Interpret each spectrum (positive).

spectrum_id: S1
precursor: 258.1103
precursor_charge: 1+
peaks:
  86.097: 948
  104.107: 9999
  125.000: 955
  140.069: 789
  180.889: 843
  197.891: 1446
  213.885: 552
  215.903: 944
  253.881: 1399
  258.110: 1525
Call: Composition C8H21NO6P+; not identified further. Class: Glycerophospholipids. (p = 0.99). Observed at 16 s.
Peak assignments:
  m/z 258.110 C8H21NO6P+ (precursor)
  m/z 125.000 C2H6O4P+ (loss of C6H15NO2)
  m/z 104.107 C5H14NO+ (loss of C3H7O5P)
  m/z 86.097 C5H12N+ (loss of C3H9O6P)

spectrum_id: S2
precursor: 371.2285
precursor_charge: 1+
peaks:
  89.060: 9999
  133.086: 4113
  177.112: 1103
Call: [M+H]+ of C16H34O9: Octaethylene glycol, OCCOCCOCCOCCOCCOCCOCCOCCO, or an isomer much like it. Class: Organooxygen compounds. (p = 0.93). Observed at 148 s.
Peak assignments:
  m/z 177.112 C8H17O4+ (loss of C8H18O5)
  m/z 133.086 C6H13O3+
  m/z 89.060 C4H9O2+
Possible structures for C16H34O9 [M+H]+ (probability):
  Octaethylene glycol, OCCOCCOCCOCCOCCOCCOCCOCCO: 0.46
  none of these: 0.54

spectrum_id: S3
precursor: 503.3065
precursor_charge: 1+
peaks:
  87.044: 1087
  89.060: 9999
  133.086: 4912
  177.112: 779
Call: [M+H]+ of undecaethylene glycol (C22H46O12); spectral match. OCCOCCOCCOCCOCCOCCOCCOCCOCCOCCOCCO. (Organooxygen compounds). Observed at 172 s.
Peak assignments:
  m/z 177.112 C8H17O4+ (piece *CCOCCOCCOCCO)
  m/z 133.086 C6H13O3+ (piece *CCOCCOCCO)
  m/z 89.060 C4H9O2+ (piece *CCOCCO)
  m/z 87.044 C4H7O2+

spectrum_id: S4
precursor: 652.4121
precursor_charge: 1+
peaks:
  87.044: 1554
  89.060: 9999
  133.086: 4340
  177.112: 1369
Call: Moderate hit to HO-PEG14-OH, OCCOCCOCCOCCOCCOCCOCCOCCOCCOCCOCCOCCOCCOCCO; C28H58O15 as [M+NH4]+. The formula is firmer than the structure. Observed at 186 s.
Peak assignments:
  m/z 177.112 C8H17O4+
  m/z 133.086 C6H13O3+
  m/z 89.060 C4H9O2+
  m/z 87.044 C4H7O2+

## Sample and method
Mass spectrometer: Q Exactive
Sample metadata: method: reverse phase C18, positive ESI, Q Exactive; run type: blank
Project: ABX 3D Mouse Plates 1-16
Tags: 3DMouse
MassIVE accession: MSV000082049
